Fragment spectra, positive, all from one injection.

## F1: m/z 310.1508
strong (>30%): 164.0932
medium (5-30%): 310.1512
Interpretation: Ion formula C13H20N5O4+; adduct and structure open. tR 183 s.

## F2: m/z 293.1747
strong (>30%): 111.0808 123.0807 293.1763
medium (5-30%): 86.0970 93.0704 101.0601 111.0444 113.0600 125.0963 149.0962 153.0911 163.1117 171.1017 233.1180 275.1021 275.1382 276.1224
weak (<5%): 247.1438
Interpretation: Main product ions: 171.1017 C9H15O3+, 153.0911 C9H13O2+, 125.0963 C8H13O+, 111.0808 C7H11O+, 111.0444 C6H7O2+, 93.0704 C7H9+. Ion C17H25O4+, likely [M+H]+ of C17H24O4; structure open. tR 182 s.

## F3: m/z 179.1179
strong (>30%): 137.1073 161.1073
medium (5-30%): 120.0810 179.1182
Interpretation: Fragments: 161.1073 C10H13N2+, 120.0810 C8H10N+. Ion formula C10H15N2O+; adduct and structure open. Class: Benzene and substituted derivatives. tR 179 s.

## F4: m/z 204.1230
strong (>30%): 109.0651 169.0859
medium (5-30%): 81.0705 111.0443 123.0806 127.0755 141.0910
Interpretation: Ion formula C9H18NO4+; adduct and structure open. Class: Lactones. tR 184 s.

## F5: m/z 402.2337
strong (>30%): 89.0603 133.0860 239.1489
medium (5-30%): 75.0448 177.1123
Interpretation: Assigned ions: 239.1489 C10H23O6+, 89.0603 C4H9O2+, 75.0448 C3H7O2+. Ion C16H36NO10+, likely [M+NH4]+ of C16H32O10; structure open. Class: Organooxygen compounds. tR 178 s.

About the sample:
Source given for the study: environmental samples
MS platform: Q Exactive
Run details: extract: PPL solid-phase extraction; method: positive mode; material: seawater dissolved organic matter
Title: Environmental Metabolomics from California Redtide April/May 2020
